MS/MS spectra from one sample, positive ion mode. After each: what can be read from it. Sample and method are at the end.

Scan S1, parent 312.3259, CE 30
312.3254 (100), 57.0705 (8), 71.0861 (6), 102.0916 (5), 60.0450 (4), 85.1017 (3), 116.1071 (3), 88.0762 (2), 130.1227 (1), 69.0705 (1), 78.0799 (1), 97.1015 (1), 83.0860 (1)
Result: Likely formula C20H41NO ([M+H]+, ion C20H42NO+). Estimated probability 0.99.
Annotated peaks: m/z 57.0705 C4H9+; m/z 60.0450 C2H6NO+; m/z 69.0705 C5H9+; m/z 71.0861 C5H11+; m/z 83.0860 C6H11+; m/z 85.1017 C6H13+; m/z 88.0762 C4H10NO+; m/z 97.1015 C7H13+; m/z 102.0916 C5H12NO+; m/z 116.1071 C6H14NO+; m/z 130.1227 C7H16NO+; m/z 312.3254 precursor
Ranked candidates for C20H41NO [M+H]+: 0.18 3,7,11,15-tetramethylhexadecanamide, CC(C)CCCC(C)CCCC(C)CCCC(C)CC(N)=O; 0.82 none of these

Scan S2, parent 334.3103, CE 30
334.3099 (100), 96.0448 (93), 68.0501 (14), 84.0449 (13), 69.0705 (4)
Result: Composition C22H40NO+; not identified further. Estimated probability 0.98.
Annotated peaks: m/z 68.0501 C4H6N+; m/z 69.0705 C5H9+; m/z 84.0449 C4H6NO+; m/z 96.0448 C5H6NO+; m/z 334.3099 precursor

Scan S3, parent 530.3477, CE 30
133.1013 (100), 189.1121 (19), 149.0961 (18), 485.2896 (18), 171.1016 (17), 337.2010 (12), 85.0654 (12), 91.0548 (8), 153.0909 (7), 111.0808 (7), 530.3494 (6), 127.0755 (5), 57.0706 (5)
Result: Likely formula C31H44O6 ([M+NH4]+, ion C31H48NO6+). Likely class: Benzene and substituted derivatives. Estimated probability 0.90.
Annotated peaks: m/z 57.0706 C4H9+; m/z 85.0654 C5H9O+; m/z 91.0548 C7H7+; m/z 111.0808 C7H11O+; m/z 127.0755 C7H11O2+; m/z 133.1013 C10H13+; m/z 149.0961 C10H13O+; m/z 153.0909 C9H13O2+; m/z 171.1016 C9H15O3+; m/z 189.1121 C9H17O4+; m/z 530.3494 precursor

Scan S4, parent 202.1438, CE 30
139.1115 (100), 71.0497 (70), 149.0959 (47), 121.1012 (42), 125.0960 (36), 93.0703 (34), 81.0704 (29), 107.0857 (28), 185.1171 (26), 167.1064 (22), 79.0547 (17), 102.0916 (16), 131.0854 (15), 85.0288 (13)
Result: Likely formula C10H16O3 ([M+NH4]+, ion C10H20NO3+). Estimated probability 0.97.
Annotated peaks: m/z 71.0497 C4H7O+; m/z 79.0547 C6H7+; m/z 81.0704 C6H9+; m/z 85.0288 C4H5O2+; m/z 93.0703 C7H9+; m/z 107.0857 C8H11+; m/z 121.1012 C9H13+; m/z 125.0960 C8H13O+; m/z 131.0854 C10H11+; m/z 139.1115 C9H15O+; m/z 149.0959 C10H13O+; m/z 167.1064 C10H15O2+; m/z 185.1171 C10H17O3+

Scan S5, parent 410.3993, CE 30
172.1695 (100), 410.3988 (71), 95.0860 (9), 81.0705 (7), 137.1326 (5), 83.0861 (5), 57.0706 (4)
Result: Composition C26H52NO2+; not identified further. Estimated probability 0.92.
Annotated peaks: m/z 57.0706 C4H9+; m/z 81.0705 C6H9+; m/z 83.0861 C6H11+; m/z 95.0860 C7H11+; m/z 137.1326 C10H17+; m/z 172.1695 C10H22NO+; m/z 410.3988 precursor

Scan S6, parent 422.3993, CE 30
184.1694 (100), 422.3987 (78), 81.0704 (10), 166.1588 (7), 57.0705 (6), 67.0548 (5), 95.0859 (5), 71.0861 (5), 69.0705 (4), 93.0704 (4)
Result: Composition C27H52NO2+; not identified further. Estimated probability 0.99.
Annotated peaks: m/z 57.0705 C4H9+; m/z 67.0548 C5H7+; m/z 69.0705 C5H9+; m/z 71.0861 C5H11+; m/z 81.0704 C6H9+; m/z 93.0704 C7H9+; m/z 95.0859 C7H11+; m/z 166.1588 C11H20N+; m/z 184.1694 C11H22NO+; m/z 422.3987 precursor

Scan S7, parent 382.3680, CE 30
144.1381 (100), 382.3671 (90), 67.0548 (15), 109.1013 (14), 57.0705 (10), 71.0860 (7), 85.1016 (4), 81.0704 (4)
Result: Composition C24H48NO2+; not identified further. Estimated probability 1.00.
Annotated peaks: m/z 57.0705 C4H9+; m/z 67.0548 C5H7+; m/z 71.0860 C5H11+; m/z 81.0704 C6H9+; m/z 85.1016 C6H13+; m/z 109.1013 C8H13+; m/z 144.1381 C8H18NO+; m/z 382.3671 precursor
Ranked candidates for C24H47NO2 [M+H]+: 0.30 N-(8-oxooctyl)hexadecanamide, CCCCCCCCCCCCCCCC(=O)NCCCCCCCC=O; 0.70 none of these

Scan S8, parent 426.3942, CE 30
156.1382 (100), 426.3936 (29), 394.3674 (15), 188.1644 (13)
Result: Likely formula C26H51NO3 ([M+H]+, ion C26H52NO3+). Likely class: Fatty Acyls. Estimated probability 0.97.
Annotated peaks: m/z 156.1382 C9H18NO+; m/z 188.1644 C10H22NO2+; m/z 426.3936 precursor

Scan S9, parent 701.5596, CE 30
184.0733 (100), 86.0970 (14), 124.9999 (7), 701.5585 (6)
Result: Level 3: SM 34:2;O2 | C39H77N2O6P | [M+H]+.
Annotated peaks: m/z 86.0970 C5H12N+; m/z 124.9999 C2H6O4P+; m/z 184.0733 C5H15NO4P+; m/z 701.5585 precursor

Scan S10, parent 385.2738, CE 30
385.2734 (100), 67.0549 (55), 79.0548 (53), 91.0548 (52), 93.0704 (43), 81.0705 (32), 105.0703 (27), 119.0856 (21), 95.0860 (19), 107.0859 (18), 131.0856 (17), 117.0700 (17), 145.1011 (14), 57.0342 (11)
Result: Composition C25H37O3+; not identified further. Estimated probability 0.99.
Annotated peaks: m/z 57.0342 C3H5O+; m/z 67.0549 C5H7+; m/z 79.0548 C6H7+; m/z 81.0705 C6H9+; m/z 91.0548 C7H7+; m/z 93.0704 C7H9+; m/z 95.0860 C7H11+; m/z 105.0703 C8H9+; m/z 107.0859 C8H11+; m/z 117.0700 C9H9+; m/z 119.0856 C9H11+; m/z 131.0856 C10H11+; m/z 145.1011 C11H13+; m/z 385.2734 precursor

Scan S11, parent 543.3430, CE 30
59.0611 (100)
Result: Composition C31H47N2O6+; not identified further. Another ion of the same compound would help confirm this. Estimated probability 0.96.
Annotated peaks: m/z 59.0611 C2H7N2+

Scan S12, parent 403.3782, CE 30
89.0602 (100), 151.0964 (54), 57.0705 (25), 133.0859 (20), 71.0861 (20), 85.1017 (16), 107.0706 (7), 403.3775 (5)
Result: Composition C24H51O4+; not identified further. Likely class: Organooxygen compounds. Estimated probability 1.00.
Annotated peaks: m/z 57.0705 C4H9+; m/z 71.0861 C5H11+; m/z 85.1017 C6H13+; m/z 107.0706 C4H11O3+; m/z 151.0964 C6H15O4+; m/z 403.3775 precursor

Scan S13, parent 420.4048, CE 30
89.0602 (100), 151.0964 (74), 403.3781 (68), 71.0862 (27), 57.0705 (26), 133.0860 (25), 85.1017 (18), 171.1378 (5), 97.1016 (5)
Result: Likely formula C24H50O4 ([M+NH4]+, ion C24H54NO4+). Likely class: Organooxygen compounds. Estimated probability 0.98.
Annotated peaks: m/z 57.0705 C4H9+; m/z 71.0862 C5H11+; m/z 85.1017 C6H13+; m/z 97.1016 C7H13+; m/z 151.0964 C6H15O4+; m/z 171.1378 C10H19O2+
Ranked candidates for C24H50O4 [M+NH4]+: 0.46 2-[2-(2-octadecoxyethoxy)ethoxy]ethanol, CCCCCCCCCCCCCCCCCCOCCOCCOCCO; 0.06 CC(C)CCCCCCCCCCCCCCCOCCOCCOCCO (in silico); 0.48 none of these

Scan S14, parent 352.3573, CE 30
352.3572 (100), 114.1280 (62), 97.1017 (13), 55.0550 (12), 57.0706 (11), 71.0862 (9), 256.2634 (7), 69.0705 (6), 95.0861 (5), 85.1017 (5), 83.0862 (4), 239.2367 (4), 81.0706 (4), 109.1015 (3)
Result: Composition C23H46NO+; not identified further. Estimated probability 0.99.
Annotated peaks: m/z 55.0550 C4H7+; m/z 57.0706 C4H9+; m/z 69.0705 C5H9+; m/z 71.0862 C5H11+; m/z 81.0706 C6H9+; m/z 83.0862 C6H11+; m/z 85.1017 C6H13+; m/z 95.0861 C7H11+; m/z 97.1017 C7H13+; m/z 109.1015 C8H13+; m/z 114.1280 C7H16N+; m/z 352.3572 precursor

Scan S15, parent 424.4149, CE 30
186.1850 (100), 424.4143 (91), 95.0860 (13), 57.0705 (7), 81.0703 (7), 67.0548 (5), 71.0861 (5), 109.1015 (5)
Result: Composition C27H54NO2+; not identified further. Estimated probability 0.99.
Annotated peaks: m/z 57.0705 C4H9+; m/z 67.0548 C5H7+; m/z 71.0861 C5H11+; m/z 81.0703 C6H9+; m/z 95.0860 C7H11+; m/z 109.1015 C8H13+; m/z 186.1850 C11H24NO+; m/z 424.4143 precursor

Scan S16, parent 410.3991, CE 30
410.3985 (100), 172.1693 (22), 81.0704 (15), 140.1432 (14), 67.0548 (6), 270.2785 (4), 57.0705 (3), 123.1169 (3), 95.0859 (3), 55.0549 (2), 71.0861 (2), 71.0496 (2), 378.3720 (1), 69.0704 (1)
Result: Composition C26H52NO2+; not identified further. Estimated probability 0.92.
Annotated peaks: m/z 55.0549 C4H7+; m/z 57.0705 C4H9+; m/z 67.0548 C5H7+; m/z 69.0704 C5H9+; m/z 71.0496 C4H7O+; m/z 71.0861 C5H11+; m/z 81.0704 C6H9+; m/z 95.0859 C7H11+; m/z 123.1169 C9H15+; m/z 140.1432 C9H18N+; m/z 172.1693 C10H22NO+; m/z 410.3985 precursor

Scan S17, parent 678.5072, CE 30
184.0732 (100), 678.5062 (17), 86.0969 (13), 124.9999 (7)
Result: Likely formula C36H72NO8P ([M+H]+, ion C36H73NO8P+). Likely class: Glycerophospholipids. Estimated probability 1.00.
Annotated peaks: m/z 86.0969 C5H12N+; m/z 124.9999 C2H6O4P+; m/z 184.0732 C5H15NO4P+; m/z 678.5062 precursor

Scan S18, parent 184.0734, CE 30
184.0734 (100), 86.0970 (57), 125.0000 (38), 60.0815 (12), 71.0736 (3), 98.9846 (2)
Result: Composition C5H15NO4P+; not identified further. Estimated probability 1.00.
Annotated peaks: m/z 60.0815 C3H10N+; m/z 86.0970 C5H12N+; m/z 98.9846 H4O4P+; m/z 125.0000 C2H6O4P+; m/z 184.0734 precursor

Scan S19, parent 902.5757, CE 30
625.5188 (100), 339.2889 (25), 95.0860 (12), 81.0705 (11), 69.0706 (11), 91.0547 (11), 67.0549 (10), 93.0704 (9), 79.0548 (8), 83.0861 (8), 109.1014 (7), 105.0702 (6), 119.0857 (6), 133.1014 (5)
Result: Fragments are those of a phosphatidylinositol. Mass fits PI 38:5, C47H81O13P, as [M+NH4]+.
Annotated peaks: m/z 67.0549 C5H7+; m/z 69.0706 C5H9+; m/z 79.0548 C6H7+; m/z 81.0705 C6H9+; m/z 83.0861 C6H11+; m/z 91.0547 C7H7+; m/z 93.0704 C7H9+; m/z 95.0860 C7H11+; m/z 105.0702 C8H9+; m/z 109.1014 C8H13+; m/z 119.0857 C9H11+; m/z 133.1014 C10H13+; m/z 625.5188 C34H74O7P+

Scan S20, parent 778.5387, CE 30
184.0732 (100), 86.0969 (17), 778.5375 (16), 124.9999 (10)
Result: PC 36:6, C44H76NO8P, [M+H]+; phosphatidylcholine by its class-specific fragments.
Annotated peaks: m/z 86.0969 C5H12N+; m/z 124.9999 C2H6O4P+; m/z 184.0732 C5H15NO4P+; m/z 778.5375 precursor

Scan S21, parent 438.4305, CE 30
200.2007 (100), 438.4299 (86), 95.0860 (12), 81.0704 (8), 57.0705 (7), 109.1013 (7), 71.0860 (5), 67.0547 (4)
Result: Composition C28H56NO2+; not identified further. Estimated probability 0.93.
Annotated peaks: m/z 57.0705 C4H9+; m/z 67.0547 C5H7+; m/z 71.0860 C5H11+; m/z 81.0704 C6H9+; m/z 95.0860 C7H11+; m/z 109.1013 C8H13+; m/z 200.2007 C12H26NO+; m/z 438.4299 precursor

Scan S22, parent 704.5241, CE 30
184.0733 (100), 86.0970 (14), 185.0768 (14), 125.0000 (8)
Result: [M+H]+ of PC 30:1, C38H74NO8P (rule-based lipid annotation). Sum composition; the individual chains are not resolved.
Annotated peaks: m/z 86.0970 C5H12N+; m/z 125.0000 C2H6O4P+; m/z 184.0733 C5H15NO4P+

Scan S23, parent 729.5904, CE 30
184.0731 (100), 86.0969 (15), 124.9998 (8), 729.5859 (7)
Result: Fragments are those of a sphingomyelin. Mass fits SM 36:2;O2, C41H81N2O6P, as [M+H]+.
Annotated peaks: m/z 86.0969 C5H12N+; m/z 124.9998 C2H6O4P+; m/z 184.0731 C5H15NO4P+; m/z 729.5859 precursor

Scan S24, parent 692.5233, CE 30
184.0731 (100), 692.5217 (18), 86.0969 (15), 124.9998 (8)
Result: Lipid PC 29:0 (C37H74NO8P, [M+H]+); chains and positions are not fixed. Estimated probability 0.99.
Annotated peaks: m/z 86.0969 C5H12N+; m/z 124.9998 C2H6O4P+; m/z 184.0731 C5H15NO4P+; m/z 692.5217 precursor

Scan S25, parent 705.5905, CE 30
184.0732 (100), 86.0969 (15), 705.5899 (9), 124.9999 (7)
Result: Lipid: SM 34:0;O2 (C39H81N2O6P, [M+H]+).
Annotated peaks: m/z 86.0969 C5H12N+; m/z 124.9999 C2H6O4P+; m/z 184.0732 C5H15NO4P+; m/z 705.5899 precursor

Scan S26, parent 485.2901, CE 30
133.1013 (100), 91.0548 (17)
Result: Composition C29H41O6+; not identified further. Likely class: Benzene and substituted derivatives. Estimated probability 1.00.
Annotated peaks: m/z 91.0548 C7H7+; m/z 133.1013 C10H13+

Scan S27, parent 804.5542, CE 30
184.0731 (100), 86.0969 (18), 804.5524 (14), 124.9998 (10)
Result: Fragments are those of a phosphatidylcholine. Mass fits PC 38:7, C46H78NO8P, as [M+H]+.
Annotated peaks: m/z 86.0969 C5H12N+; m/z 124.9998 C2H6O4P+; m/z 184.0731 C5H15NO4P+; m/z 804.5524 precursor

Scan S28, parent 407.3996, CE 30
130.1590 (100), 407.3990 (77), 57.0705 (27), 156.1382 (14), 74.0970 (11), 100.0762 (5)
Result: Formula C26H50N2O ([M+H]+), rings plus double bonds: 3. No structure assigned.
Annotated peaks: m/z 57.0705 C4H9+; m/z 74.0970 C4H12N+; m/z 100.0762 C5H10NO+; m/z 130.1590 C8H20N+; m/z 156.1382 C9H18NO+; m/z 407.3990 precursor

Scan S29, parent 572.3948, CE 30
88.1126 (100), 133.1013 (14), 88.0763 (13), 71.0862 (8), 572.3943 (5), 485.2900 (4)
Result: Level 4: C34H54NO6+.
Annotated peaks: m/z 71.0862 C5H11+; m/z 88.0763 C4H10NO+; m/z 88.1126 C5H14N+; m/z 133.1013 C10H13+; m/z 485.2900 C29H41O6+; m/z 572.3943 precursor

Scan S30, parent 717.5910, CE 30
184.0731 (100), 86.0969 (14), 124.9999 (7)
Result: SM 35:1;O2, C40H81N2O6P, [M+H]+; sphingomyelin by its class-specific fragments.
Annotated peaks: m/z 86.0969 C5H12N+; m/z 124.9999 C2H6O4P+; m/z 184.0731 C5H15NO4P+

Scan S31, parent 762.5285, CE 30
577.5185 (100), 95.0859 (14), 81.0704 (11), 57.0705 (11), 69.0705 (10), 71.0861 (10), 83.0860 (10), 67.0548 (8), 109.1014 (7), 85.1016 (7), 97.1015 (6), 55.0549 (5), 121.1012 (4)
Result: Lipid: PS 34:1 (C40H76NO10P, [M+H]+).
Annotated peaks: m/z 55.0549 C4H7+; m/z 57.0705 C4H9+; m/z 67.0548 C5H7+; m/z 69.0705 C5H9+; m/z 71.0861 C5H11+; m/z 81.0704 C6H9+; m/z 83.0860 C6H11+; m/z 85.1016 C6H13+; m/z 95.0859 C7H11+; m/z 97.1015 C7H13+; m/z 109.1014 C8H13+; m/z 121.1012 C9H13+

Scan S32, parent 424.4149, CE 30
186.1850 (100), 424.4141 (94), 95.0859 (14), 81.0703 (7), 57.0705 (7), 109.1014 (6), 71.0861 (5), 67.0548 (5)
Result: Composition C27H54NO2+; not identified further. Estimated probability 0.99.
Annotated peaks: m/z 57.0705 C4H9+; m/z 67.0548 C5H7+; m/z 71.0861 C5H11+; m/z 81.0703 C6H9+; m/z 95.0859 C7H11+; m/z 109.1014 C8H13+; m/z 186.1850 C11H24NO+; m/z 424.4141 precursor

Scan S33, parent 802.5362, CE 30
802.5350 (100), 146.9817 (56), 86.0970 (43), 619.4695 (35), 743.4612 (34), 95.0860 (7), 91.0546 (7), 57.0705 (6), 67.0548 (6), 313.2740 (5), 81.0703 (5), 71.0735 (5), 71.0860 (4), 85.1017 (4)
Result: Lipid PC 36:5 (C44H78NO8P, [M+Na]+); chains and positions are not fixed. Estimated probability 0.91.
Annotated peaks: m/z 57.0705 C4H9+; m/z 67.0548 C5H7+; m/z 71.0860 C5H11+; m/z 81.0703 C6H9+; m/z 85.1017 C6H13+; m/z 86.0970 C5H12N+; m/z 91.0546 C7H7+; m/z 95.0860 C7H11+; m/z 146.9817 C2H5NaO4P+; m/z 313.2740 C19H37O3+; m/z 619.4695 C32H69NaO7P+; m/z 802.5350 precursor
